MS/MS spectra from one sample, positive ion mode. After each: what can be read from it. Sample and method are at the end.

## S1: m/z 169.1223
67.054 141 C5H7+ (loss of C5H10O2)
81.070 446 C6H9+ (loss of C4H8O2)
85.065 110 C5H9O+ (loss of C5H8O)
95.085 168 C7H11+ (loss of C3H6O2)
99.080 139 C6H11O+ (loss of C4H6O)
109.065 999 C7H9O+ (loss of C3H8O)
109.101 229 C8H13+ (loss of C2H4O2)
111.044 110 C6H7O2+ (loss of C4H10)
123.080 420 C8H11O+ (loss of C2H6O)
123.117 392 C9H15+ (loss of CH2O2)
127.075 109 C7H11O2+ (loss of C3H6)
141.127 768 C9H17O+ (loss of CO)
151.075 116
169.122 303 precursor
The ion is C10H17O2+. Elutes at 8.7 min.

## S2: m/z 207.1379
95.085 65 C7H11+ (loss of C6H8O2)
105.070 92 C8H9+ (loss of C5H10O2)
119.086 187 C9H11+ (loss of C4H8O2)
123.080 65 C8H11O+ (loss of C5H8O)
133.101 120 C10H13+ (loss of C3H6O2)
147.080 98 C10H11O+ (loss of C3H8O)
147.117 162 C11H15+ (loss of C2H4O2)
151.075 67 C9H11O2+ (loss of C4H8)
161.133 429 C12H17+ (loss of CH2O2)
165.091 72 C10H13O2+ (loss of C3H6)
179.143 360 C12H19O+ (loss of CO)
189.127 196 C13H17O+ (loss of H2O)
202.078 136
207.138 999 precursor
The ion is C13H19O2+. Elutes at 8.7 min.

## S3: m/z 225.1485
105.070 87 C8H9+ (loss of C5H12O3)
109.101 75 C8H13+ (loss of C5H8O3)
111.044 119 C6H7O2+ (loss of C7H14O)
133.101 87 C10H13+ (loss of C3H8O3)
147.117 999 C11H15+ (loss of C2H6O3)
149.132 114 C11H17+ (loss of C2H4O3)
165.127 95 C11H17O+ (loss of C2H4O2)
175.112 184 C12H15O+ (loss of CH6O2)
179.143 82 C12H19O+ (loss of CH2O2)
183.138 98 C11H19O2+ (loss of C2H2O)
193.122 344 C12H17O2+ (loss of CH4O)
202.078 148
207.138 148 C13H19O2+ (loss of H2O)
225.148 476 precursor
The ion is C13H21O3+. Elutes at 8.7 min.

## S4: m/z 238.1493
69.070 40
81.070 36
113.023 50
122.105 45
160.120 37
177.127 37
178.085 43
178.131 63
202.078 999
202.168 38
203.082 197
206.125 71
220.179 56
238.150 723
Unknown. Elutes at 8.7 min.

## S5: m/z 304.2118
113.060 31
125.060 32
153.127 163 C10H17O+ (loss of C5H13NO4)
177.128 73 C12H17O+ (loss of C3H13NO4)
187.112 35
195.138 40 C12H19O2+ (loss of C3H11NO3)
202.078 79
205.122 197 C13H17O2+ (loss of C2H13NO3)
223.133 321 C13H19O3+ (loss of C2H11NO2)
241.144 999 C13H21O4+ (loss of C2H9NO)
255.159 478 C14H23O4+ (loss of CH7NO)
256.264 90
287.185 34
Ion C15H30NO5+, likely [M+NH4]+ of C15H26O5; structure open. Elutes at 8.7 min.

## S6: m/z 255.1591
97.065 130 C6H9O+ (loss of C8H14O3)
125.060 164 C7H9O2+ (loss of C7H14O2)
135.117 158 C10H15+ (loss of C4H8O4)
153.127 986 C10H17O+ (loss of C4H6O3)
159.117 140 C12H15+ (loss of C2H8O4)
177.127 366 C12H17O+ (loss of C2H6O3)
181.122 183 C11H17O2+ (loss of C3H6O2)
187.112 156 C13H15O+ (loss of CH8O3)
195.138 185 C12H19O2+ (loss of C2H4O2)
202.078 332
205.122 633 C13H17O2+ (loss of CH6O2)
223.133 653 C13H19O3+ (loss of CH4O)
241.143 999 C13H21O4+ (loss of CH2)
255.159 172 precursor
The ion is C14H23O4+. May be an in-source fragment of S5. Elutes at 8.7 min.

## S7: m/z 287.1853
125.060 75 C7H9O2+ (loss of C8H18O3)
153.127 357 C10H17O+ (loss of C5H10O4)
159.117 86 C12H15+ (loss of C3H12O5)
177.127 150 C12H17O+ (loss of C3H10O4)
187.112 110 C13H15O+ (loss of C2H12O4)
195.138 61 C12H19O2+ (loss of C3H8O3)
202.078 299
205.122 306 C13H17O2+ (loss of C2H10O3)
223.133 340 C13H19O3+ (loss of C2H8O2)
227.107 109
227.143 88
241.143 999 C13H21O4+ (loss of C2H6O)
255.159 124 C14H23O4+ (loss of CH4O)
269.154 63
Ion C15H27O5+, likely [M+H]+ of C15H26O5; structure open. Elutes at 8.7 min.

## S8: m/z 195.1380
69.070 162 C5H9+ (loss of C7H10O2)
93.070 123 C7H9+ (loss of C5H10O2)
107.085 200 C8H11+ (loss of C4H8O2)
111.080 170 C7H11O+ (loss of C5H8O)
121.101 252 C9H13+ (loss of C3H6O2)
125.132 140 C9H17+ (loss of C3H2O2)
135.081 247 C9H11O+ (loss of C3H8O)
135.117 416 C10H15+ (loss of C2H4O2)
137.096 308 C9H13O+ (loss of C3H6O)
149.132 300 C11H17+ (loss of CH2O2)
153.091 120 C9H13O2+ (loss of C3H6)
153.127 325 C10H17O+ (loss of C2H2O)
177.127 319 C12H17O+ (loss of H2O)
195.138 999 precursor
The ion is C12H19O2+. Elutes at 8.8 min.

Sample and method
Listed for the study as a whole: Synechococcus, environmental samples
Acquired on: Orbitrap Exploris 480
Method: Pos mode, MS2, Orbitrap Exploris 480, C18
Material: DOM extract with medium algal extract (15 ug)
Study: DOM Interlab Ring Trial LCMS - Lab 26
